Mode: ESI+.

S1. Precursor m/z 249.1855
# Dominant [over 50%]
249.186 [C16H25O2+ (precursor)]
# Intermediate [15 to 50%]
95.086 [C7H11+] 107.086 [C8H11+] 109.101 [C8H13+] 113.060 [C6H9O2+] 119.086 [C9H11+] 121.101 [C9H13+] 133.101 147.117 [C11H15+] 175.112 [C12H15O+ (loss of C4H10O)] 189.164 [C14H21+ (loss of C2H4O2)] 193.123 [C12H17O2+ (loss of C4H8)] 203.180 [C15H23+ (loss of CH2O2)] 231.175 [C16H23O+ (loss of H2O)]
-> The ion is C16H25O2+. Retention 9.4 min.

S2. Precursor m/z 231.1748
# Dominant [over 50%]
161.096 [C11H13O+ (loss of C5H10)] 231.175 [C16H23O+ (precursor)]
# Intermediate [15 to 50%]
133.101 171.117 [C13H15+ (loss of C3H8O)]
# Minor [up to 15%]
107.086 [C8H11+] 119.086 [C9H11+] 147.117 [C11H15+ (loss of C5H8O)] 157.102 [C12H13+ (loss of C4H10O)] 175.112 [C12H15O+ (loss of C4H8)] 185.133 [C14H17+ (loss of C2H6O)] 189.128 [C13H17O+ (loss of C3H6)] 203.143 [C14H19O+ (loss of C2H4)] 213.128 213.164 [C16H21+ (loss of H2O)]
-> The ion is C16H23O+. Retention 9.1 min.

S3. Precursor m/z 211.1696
# Dominant [over 50%]
137.133 [C10H17+ (loss of C3H6O2)]
# Intermediate [15 to 50%]
81.070 [C6H9+] 95.086 [C7H11+] 179.143 [C12H19O+ (loss of CH4O)]
# Minor [up to 15%]
79.054 93.070 105.070 109.101 [C8H13+] 119.086 133.101 135.117 [C10H15+ (loss of C3H8O2)] 151.148 [C11H19+ (loss of C2H4O2)] 161.133 [C12H17+ (loss of CH6O2)] 211.169 [C13H23O2+ (precursor)]
-> The ion is C13H23O2+. Retention 9.3 min.

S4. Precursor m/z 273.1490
# Dominant [over 50%]
255.138 [C17H19O2+ (loss of H2O)] 273.149 [C17H21O3+ (precursor)]
# Intermediate [15 to 50%]
227.144 [C16H19O+ (loss of CH2O2)]
# Minor [up to 15%]
81.070 [C6H9+] 95.086 [C7H11+] 121.101 [C9H13+] 145.101 [C11H13+] 157.101 [C12H13+] 185.097 [C13H13O+ (loss of C4H8O2)] 185.133 [C14H17+ (loss of C3H4O3)] 191.107 [C12H15O2+ (loss of C5H6O)] 213.128 [C15H17O+ (loss of C2H4O2)] 227.178 255.174
-> The ion is C17H21O3+. Retention 9.3 min.

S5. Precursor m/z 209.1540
# Dominant [over 50%]
79.055 [C6H7+] 93.070 [C7H9+] 107.086 [C8H11+] 135.117 [C10H15+ (loss of C3H6O2)] 149.133 [C11H17+ (loss of C2H4O2)]
# Intermediate [15 to 50%]
81.070 [C6H9+] 121.101 [C9H13+ (loss of C4H8O2)] 133.101
# Minor [up to 15%]
91.054 [C7H7+] 95.086 [C7H11+] 99.044 [C5H7O2+] 153.091 [C9H13O2+ (loss of C4H8)] 177.128 [C12H17O+ (loss of CH4O)] 209.154 [C13H21O2+ (precursor)]
-> The ion is C13H21O2+. Retention 9.7 min.

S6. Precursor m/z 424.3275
# Dominant [over 50%]
129.055 [C6H9O3+] 157.123 [C9H17O2+]
# Intermediate [15 to 50%]
81.070 [C6H9+] 89.024 [C3H5O3+] 99.081 [C6H11O+] 115.076 [C6H11O2+] 117.091 [C6H13O2+]
# Minor [up to 15%]
87.044 [C4H7O2+] 97.065 [C6H9O+] 101.096 [C6H13O+] 173.081 [C8H13O4+] 175.133 [C9H19O3+] 215.165 [C12H23O3+] 407.301 [C21H43O7+ (loss of NH3)]
-> C21H46NO7+; most likely C21H42O7 as [M+NH4]+. No structure assigned. Retention 9.1 min.
Chance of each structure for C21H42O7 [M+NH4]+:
  C=CCOCC(C)OCC(C)OCC(C)OCC(C)OCC(C)OCC(C)O 0.41
  something else 0.59

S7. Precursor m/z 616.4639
# Dominant [over 50%]
117.091 [C6H13O2+]
# Intermediate [15 to 50%]
115.076 [C6H11O2+] 175.133 [C9H19O3+] 233.175 [C12H25O4+]
# Minor [up to 15%]
87.044 97.065 99.081 [C6H11O+] 101.096 [C6H13O+] 117.055 131.071 145.086 157.123 159.138 291.217 [C15H31O5+]
-> [M+NH4]+ of C30H62O11: PPG (10), CC(O)COC(C)COC(C)COC(C)COC(C)COC(C)COC(C)COC(C)COC(C)COC(C)CO, or an isomer much like it. Retention 9.1 min.
Chance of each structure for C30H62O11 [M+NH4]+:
  PPG (10), CC(O)COC(C)COC(C)COC(C)COC(C)COC(C)COC(C)COC(C)COC(C)COC(C)CO 0.48
  CC(O)COC(C)COC(C)COC(C)COC(C)COCC(C)OCC(C)OCC(C)OCC(C)OCC(C)O 0.10
  something else 0.42

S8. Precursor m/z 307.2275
# Dominant [over 50%]
81.070 [C6H9+] 95.086 [C7H11+] 107.086 [C8H11+] 275.201 [C18H27O2+ (loss of CH4O)] 307.228 [C19H31O3+ (precursor)]
# Intermediate [15 to 50%]
93.070 [C7H9+] 109.101 [C8H13+] 119.086 [C9H11+] 121.101 [C9H13+] 133.101 145.101 [C11H13+] 149.097 [C10H13O+] 159.117 [C12H15+] 289.217 [C19H29O2+ (loss of H2O)]
-> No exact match. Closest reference: FA 18:2;O3 ([M+H-2H2O]+ 293.2111), shifted by +14.0157 (+CH2). Ion formula C19H31O3+. The formula is firmer than the structure. Retention 9.8 min.

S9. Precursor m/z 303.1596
# Dominant [over 50%]
285.149 [C18H21O3+ (loss of H2O)] 303.160 [C18H23O4+ (precursor)]
# Intermediate [15 to 50%]
257.154 [C17H21O2+ (loss of CH2O2)]
# Minor [up to 15%]
81.069 95.084 133.100 175.076 [C11H11O2+] 211.149 [C16H19+ (loss of C2H4O4)] 213.164 [C16H21+ (loss of C2H2O4)] 225.128 [C16H17O+ (loss of C2H6O3)] 240.151 [C17H20O+•] 243.139 [C16H19O2+ (loss of C2H4O2)] 271.172 285.183
-> The ion is C18H23O4+. Retention 9.2 min.

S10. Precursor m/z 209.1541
# Dominant [over 50%]
153.128 [C10H17O+ (loss of C3H4O)]
# Intermediate [15 to 50%]
83.086 [C6H11+] 95.086 [C7H11+] 107.086 [C8H11+] 109.101 [C8H13+] 111.081 [C7H11O+ (loss of C6H10O)] 121.101 [C9H13+ (loss of C4H8O2)] 125.096 [C8H13O+ (loss of C5H8O)] 135.117 [C10H15+ (loss of C3H6O2)] 167.143 [C11H19O+ (loss of C2H2O)]
# Minor [up to 15%]
85.101 [C6H13+] 93.070 [C7H9+] 99.044 [C5H7O2+] 191.180
-> The ion is C13H21O2+. Retention 9.4 min.

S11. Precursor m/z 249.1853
# Dominant [over 50%]
231.175 [C16H23O+ (loss of H2O)] 249.185 [C16H25O2+ (precursor)]
# Intermediate [15 to 50%]
161.096 [C11H13O+ (loss of C5H12O)]
# Minor [up to 15%]
119.086 [C9H11+] 133.101 147.117 [C11H15+] 173.133 [C13H17+ (loss of C3H8O2)] 175.112 [C12H15O+ (loss of C4H10O)] 185.133 187.148 189.128 [C13H17O+ (loss of C3H8O)] 189.164 [C14H21+ (loss of C2H4O2)] 191.143 [C13H19O+ (loss of C3H6O)] 213.164 [C16H21+ (loss of 2 H2O)]
-> C16H25O2+; most likely C16H24O2 as [M+H]+. No structure assigned. Retention 9.1 min.
Chance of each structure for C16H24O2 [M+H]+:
  CC1=C2CC3CC(CO)C(C)C2(CC1=O)C3(C)C 0.13
  CCCC1CCC2=C(CCC3(C)C2=CCC3O)O1 0.08
  CC1(C)CCCC2(C)C1=CC(=O)C1(C)OCCC21 0.04
  something else 0.75

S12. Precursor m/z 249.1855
# Dominant [over 50%]
175.148 [C13H19+ (loss of C3H6O2)] 249.185 [C16H25O2+ (precursor)]
# Intermediate [15 to 50%]
119.086 [C9H11+] 133.101 167.107 [C10H15O2+ (loss of C6H10)] 193.123 [C12H17O2+ (loss of C4H8)] 231.175 [C16H23O+ (loss of H2O)]
# Minor [up to 15%]
81.070 [C6H9+] 121.101 [C9H13+] 123.117 [C9H15+] 147.117 [C11H15+] 189.164 [C14H21+ (loss of C2H4O2)] 203.180 [C15H23+ (loss of CH2O2)] 207.175 [C14H23O+ (loss of C2H2O)]
-> The ion is C16H25O2+. Retention 9.7 min.

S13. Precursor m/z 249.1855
# Dominant [over 50%]
119.086 [C9H11+] 133.101 189.164 [C14H21+ (loss of C2H4O2)] 219.175 [C15H23O+ (loss of CH2O)] 231.175 [C16H23O+ (loss of H2O)] 249.186 [C16H25O2+ (precursor)]
# Intermediate [15 to 50%]
95.086 [C7H11+] 105.070 [C8H9+] 147.117 [C11H15+] 161.133 [C12H17+ (loss of C4H8O2)] 175.112 [C12H15O+ (loss of C4H10O)] 175.148 [C13H19+ (loss of C3H6O2)] 189.128 [C13H17O+ (loss of C3H8O)] 217.123
-> The ion is C16H25O2+. Retention 9.6 min.

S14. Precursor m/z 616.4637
# Dominant [over 50%]
117.091 [C6H13O2+]
# Intermediate [15 to 50%]
115.076 [C6H11O2+] 175.133 [C9H19O3+] 233.175 [C12H25O4+]
# Minor [up to 15%]
81.070 87.044 97.065 99.081 [C6H11O+] 101.096 [C6H13O+] 157.123 159.138 291.217 349.259 599.438
-> [M+NH4]+ of C30H62O11: PPG (10), CC(O)COC(C)COC(C)COC(C)COC(C)COC(C)COC(C)COC(C)COC(C)COC(C)CO, or an isomer much like it. Class: Organooxygen compounds. Retention 9.0 min.
Chance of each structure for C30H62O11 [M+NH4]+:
  PPG (10), CC(O)COC(C)COC(C)COC(C)COC(C)COC(C)COC(C)COC(C)COC(C)COC(C)CO 0.48
  CC(O)COC(C)COC(C)COC(C)COC(C)COCC(C)OCC(C)OCC(C)OCC(C)OCC(C)O 0.10
  something else 0.42

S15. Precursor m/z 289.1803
# Dominant [over 50%]
243.175 [C17H23O+ (loss of CH2O2)] 271.170 [C18H23O2+ (loss of H2O)]
# Intermediate [15 to 50%]
289.181 [C18H25O3+ (precursor)]
# Minor [up to 15%]
95.086 105.070 119.086 133.101 145.101 159.117 173.097 201.091 [C13H13O2+ (loss of C5H12O)] 213.128 228.152 229.159
-> The ion is C18H25O3+. Retention 9.9 min.

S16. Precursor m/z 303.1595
# Dominant [over 50%]
285.149 [C18H21O3+ (loss of H2O)] 303.160 [C18H23O4+ (precursor)]
# Intermediate [15 to 50%]
133.101 257.154 [C17H21O2+ (loss of CH2O2)]
# Minor [up to 15%]
81.070 [C6H9+] 95.086 [C7H11+] 105.070 [C8H9+] 119.086 [C9H11+] 127.112 [C8H15O+] 211.149 [C16H19+ (loss of C2H4O4)] 213.164 [C16H21+ (loss of C2H2O4)] 221.154 [C14H21O2+ (loss of C4H2O2)] 225.128 [C16H17O+ (loss of C2H6O3)] 240.151 [C17H20O+•]
-> The ion is C18H23O4+. Retention 9.0 min.

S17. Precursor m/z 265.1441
# Dominant [over 50%]
117.055 [C5H9O3+]
# Intermediate [15 to 50%]
81.070 [C6H9+] 95.086 [C7H11+] 107.086 [C8H11+] 121.101 [C9H13+] 131.086 [C10H11+] 145.101 [C11H13+] 159.117 [C12H15+] 173.097 [C12H13O+ (loss of C3H8O3)] 187.148 [C14H19+ (loss of CH2O4)] 205.123 [C13H17O2+ (loss of C2H4O2)] 205.159 233.154 247.170
-> The ion is C15H21O4+. Retention 9.5 min.

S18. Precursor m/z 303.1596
# Dominant [over 50%]
285.149 [C18H21O3+ (loss of H2O)] 303.160 [C18H23O4+ (precursor)]
# Minor [up to 15%]
157.101 171.117 199.112 [C14H15O+] 211.148 [C16H19+ (loss of C2H4O4)] 212.156 213.164 [C16H21+ (loss of C2H2O4)] 225.128 [C16H17O+ (loss of C2H6O3)] 239.144 240.151 [C17H20O+•] 243.138 257.154 [C17H21O2+ (loss of CH2O2)] 271.174
-> The ion is C18H23O4+. Retention 9.1 min.

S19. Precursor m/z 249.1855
# Dominant [over 50%]
249.185 [C16H25O2+ (precursor)]
# Intermediate [15 to 50%]
133.101 163.148 [C12H19+ (loss of C4H6O2)] 189.164 [C14H21+ (loss of C2H4O2)] 203.180 [C15H23+ (loss of CH2O2)] 213.164 [C16H21+ (loss of 2 H2O)] 231.175 [C16H23O+ (loss of H2O)]
# Minor [up to 15%]
95.086 [C7H11+] 107.086 [C8H11+] 147.117 [C11H15+] 161.133 [C12H17+ (loss of C4H8O2)] 171.117 [C13H15+ (loss of C3H10O2)] 173.133 [C13H17+ (loss of C3H8O2)] 207.175 [C14H23O+ (loss of C2H2O)]
-> The ion is C16H25O2+. Retention 9.9 min.

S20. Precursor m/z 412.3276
# Dominant [over 50%]
89.060 [C4H9O2+] 115.112 [C7H15O+] 173.154 [C10H21O2+]
# Intermediate [15 to 50%]
103.076 [C5H11O2+] 117.055 [C5H9O3+] 117.091 [C6H13O2+] 131.107 [C7H15O2+] 147.102 [C7H15O3+] 159.138 [C9H19O2+] 205.143 [C10H21O4+] 395.300 [C20H43O7+ (loss of NH3)]
# Minor [up to 15%]
101.060 [C5H9O2+] 131.071 [C6H11O3+] 133.086
-> C20H46NO7+; most likely C20H42O7 as [M+NH4]+. No structure assigned. Retention 8.9 min.
Chance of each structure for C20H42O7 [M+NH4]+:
  CCCCOCC(C)OCC(C)OCC(C)OCC(C)OCCOCCO (in silico) 0.09
  CCCCOCCCOCCCOCCCOCCCOCCOCCO (in silico) 0.04
  something else 0.87

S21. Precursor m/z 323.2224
# Dominant [over 50%]
81.070 [C6H9+] 93.070 [C7H9+] 95.086 [C7H11+] 107.086 [C8H11+] 273.185 [C18H25O2+ (loss of CH6O2)] 291.196 [C18H27O3+ (loss of CH4O)]
# Intermediate [15 to 50%]
109.101 [C8H13+] 117.055 [C5H9O3+] 119.086 [C9H11+] 121.101 [C9H13+] 133.101 145.101 [C11H13+] 147.117 [C11H15+] 305.212 [C19H29O3+ (loss of H2O)]
-> C19H31O4+; most likely C19H30O4 as [M+H]+. No structure assigned. Retention 9.8 min.

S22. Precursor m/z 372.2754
# Dominant [over 50%]
81.070 [C6H9+] 95.086 [C7H11+] 99.044 [C5H7O2+] 372.275 [C20H38NO5+ (precursor)]
# Intermediate [15 to 50%]
137.133 [C10H17+] 155.143 [C10H19O+]
# Minor [up to 15%]
83.086 [C6H11+] 107.086 [C8H11+] 117.055 [C5H9O3+] 144.066 [C6H10NO3+] 158.118 [C8H16NO2+] 268.228 [C16H30NO2+] 283.264 [C18H35O2+ (loss of C2H3NO3)] 313.203
-> The ion is C20H38NO5+. Retention 9.4 min.

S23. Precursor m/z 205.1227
# Dominant [over 50%]
145.101 [C11H13+ (loss of C2H4O2)]
# Intermediate [15 to 50%]
117.070 [C9H9+ (loss of C4H8O2)]
# Minor [up to 15%]
91.054 105.070 121.065 130.078 131.086 159.117 177.091 [C11H13O2+ (loss of C2H4)] 187.112 205.123 [C13H17O2+ (precursor)]
-> The ion is C13H17O2+. Retention 9.7 min.

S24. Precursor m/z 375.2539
# Dominant [over 50%]
159.117 [C12H15+] 307.206 [C22H27O+ (loss of CH8O3)] 315.232 [C21H31O2+ (loss of C2H4O2)] 325.217 [C22H29O2+ (loss of CH6O2)]
# Intermediate [15 to 50%]
81.070 [C6H9+] 93.070 [C7H9+] 95.086 [C7H11+] 107.086 [C8H11+] 119.086 [C9H11+] 133.102 145.102 [C11H13+] 147.117 [C11H15+] 173.133 [C13H17+] 375.255 [C23H35O4+ (precursor)]
-> The ion is C23H35O4+. Retention 9.9 min.

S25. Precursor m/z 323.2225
# Dominant [over 50%]
273.185 [C18H25O2+ (loss of CH6O2)] 291.196 [C18H27O3+ (loss of CH4O)]
# Intermediate [15 to 50%]
81.070 [C6H9+] 93.070 [C7H9+] 95.086 [C7H11+] 107.086 [C8H11+] 119.086 [C9H11+] 121.101 [C9H13+] 123.081 [C8H11O+] 131.086 [C10H11+] 133.101 145.102 [C11H13+] 161.096 [C11H13O+] 305.212 [C19H29O3+ (loss of H2O)]
-> The ion is C19H31O4+. Retention 9.7 min.

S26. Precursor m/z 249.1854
# Dominant [over 50%]
133.101 231.175 [C16H23O+ (loss of H2O)] 249.185 [C16H25O2+ (precursor)]
# Intermediate [15 to 50%]
105.070 [C8H9+] 119.086 [C9H11+] 147.117 [C11H15+] 161.096 [C11H13O+ (loss of C5H12O)] 171.117 [C13H15+ (loss of C3H10O2)] 175.112 [C12H15O+ (loss of C4H10O)] 189.128 [C13H17O+ (loss of C3H8O)] 189.164 [C14H21+ (loss of C2H4O2)] 203.180 [C15H23+ (loss of CH2O2)] 217.123 231.139
-> The ion is C16H25O2+. Retention 9.3 min.

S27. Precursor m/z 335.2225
# Dominant [over 50%]
117.055 [C5H9O3+] 271.206 [C19H27O+ (loss of CH2O2 + H2O)]
# Intermediate [15 to 50%]
81.070 [C6H9+] 95.086 [C7H11+] 107.086 [C8H11+] 109.101 [C8H13+] 121.101 [C9H13+] 133.102 135.117 [C10H15+] 147.117 [C11H15+] 243.211 [C18H27+ (loss of C2H4O4)] 289.216 [C19H29O2+ (loss of CH2O2)] 317.212 [C20H29O3+ (loss of H2O)] 335.222 [C20H31O4+ (precursor)]
-> The ion is C20H31O4+. Retention 9.8 min.

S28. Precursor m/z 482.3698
# Dominant [over 50%]
157.123 [C9H17O2+]
# Intermediate [15 to 50%]
81.070 [C6H9+] 99.081 [C6H11O+] 101.096 [C6H13O+] 115.076 [C6H11O2+] 117.091 [C6H13O2+]
# Minor [up to 15%]
87.044 [C4H7O2+] 89.060 [C4H9O2+] 95.086 [C7H11+] 97.065 [C6H9O+] 107.086 [C8H11+] 109.101 [C8H13+] 145.086 [C7H13O3+] 175.134 [C9H19O3+]
-> C24H52NO8+; most likely C24H48O8 as [M+NH4]+. No structure assigned. Retention 9.7 min.

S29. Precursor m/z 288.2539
# Dominant [over 50%]
88.076 [C4H10NO+] 106.086 [C4H12NO2+]
# Intermediate [15 to 50%]
227.201 [C14H27O2+ (loss of C2H7NO)] 288.254 [C16H34NO3+ (precursor)]
# Minor [up to 15%]
85.101 [C6H13+] 95.086 [C7H11+] 109.101 [C8H13+] 270.243 [C16H32NO2+ (loss of H2O)]
-> Putatively Lauryl diethanolamide (C16H33NO3, [M+H]+): CCCCCCCCCCCC(=O)N(CCO)CCO The spectrum does not place double bonds or branches. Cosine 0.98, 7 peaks. Retention 9.7 min.

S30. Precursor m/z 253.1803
# Dominant [over 50%]
179.143 [C12H19O+ (loss of C3H6O2)] 253.181 [C15H25O3+ (precursor)]
# Intermediate [15 to 50%]
95.086 [C7H11+] 105.070 [C8H9+] 119.086 [C9H11+] 123.081 [C8H11O+] 133.101 147.081 161.096 161.133 [C12H17+ (loss of C3H8O3)] 175.149 [C13H19+ (loss of C2H6O3)] 203.144 [C14H19O+ (loss of CH6O2)] 221.154 [C14H21O2+ (loss of CH4O)] 235.170 [C15H23O2+ (loss of H2O)]
-> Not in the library, but it fragments like 1,2-Dihydro-alpha-santonin (CC1=C2C3OC(=O)C(C)C3CCC2(C)CCC1=O) offset by +4.0313 = +H4. That gives C15H24O3 ([M+H]+). The link is tentative. Retention 9.7 min.

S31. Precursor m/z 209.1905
# Dominant [over 50%]
153.128 [C10H17O+ (loss of C4H8)] 209.190 [C14H25O+ (precursor)]
# Intermediate [15 to 50%]
83.086 [C6H11+] 95.086 [C7H11+] 107.086 [C8H11+] 109.101 [C8H13+] 125.096 [C8H13O+ (loss of C6H12)] 135.117 [C10H15+ (loss of C4H10O)]
# Minor [up to 15%]
85.101 [C6H13+] 93.070 [C7H9+] 111.081 [C7H11O+ (loss of C7H14)] 121.101 [C9H13+ (loss of C5H12O)] 167.143 [C11H19O+ (loss of C3H6)] 191.180 [C14H23+ (loss of H2O)]
-> The ion is C14H25O+. Retention 9.4 min.

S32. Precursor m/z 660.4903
# Dominant [over 50%]
103.076 [C5H11O2+] 117.091 [C6H13O2+] 131.071 [C6H11O3+]
# Intermediate [15 to 50%]
89.060 [C4H9O2+] 98.984 115.075 [C6H11O2+] 133.086 145.086 [C7H13O3+] 161.117 [C8H17O3+] 175.133 [C9H19O3+]
# Minor [up to 15%]
87.044 [C4H7O2+] 101.060 [C5H9O2+] 177.113 [C8H17O4+] 219.159 [C11H23O4+]
-> C32H70NO12+; most likely C32H66O12 as [M+NH4]+. No structure assigned. Retention 9.0 min.
Chance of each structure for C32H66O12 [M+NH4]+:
  CC(O)COC(C)COC(C)COC(C)COC(C)COC(C)COC(C)COC(C)COC(C)COC(C)COCCO (in silico) 0.08
  CC(CO)OCC(C)OCC(C)OCC(C)OCC(C)OCC(C)OCC(C)OCC(C)OCC(C)OCC(C)OCCO (in silico) 0.06
  CCOCC(O)COC(C)COC(C)COC(C)COC(C)COC(C)COC(C)COC(C)COC(C)COC(C)CO 0.04
  something else 0.82

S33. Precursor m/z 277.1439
# Dominant [over 50%]
165.055 [C9H9O3+]
# Intermediate [15 to 50%]
149.024 [C8H5O3+] 211.060 217.123 [C14H17O2+ (loss of C2H4O2)] 259.133 [C16H19O3+ (loss of H2O)] 259.169 277.144 [C16H21O4+ (precursor)]
# Minor [up to 15%]
95.086 [C7H11+] 107.086 [C8H11+] 157.102 [C12H13+] 171.117 [C13H15+] 193.050 [C10H9O4+ (loss of C6H12)] 199.112 [C14H15O+ (loss of C2H6O3)] 231.139 [C15H19O2+ (loss of CH2O2)]
-> The ion is C16H21O4+. Retention 9.3 min.

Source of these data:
Source given for the study: environmental samples
Mass spectrometer: Q Exactive
Study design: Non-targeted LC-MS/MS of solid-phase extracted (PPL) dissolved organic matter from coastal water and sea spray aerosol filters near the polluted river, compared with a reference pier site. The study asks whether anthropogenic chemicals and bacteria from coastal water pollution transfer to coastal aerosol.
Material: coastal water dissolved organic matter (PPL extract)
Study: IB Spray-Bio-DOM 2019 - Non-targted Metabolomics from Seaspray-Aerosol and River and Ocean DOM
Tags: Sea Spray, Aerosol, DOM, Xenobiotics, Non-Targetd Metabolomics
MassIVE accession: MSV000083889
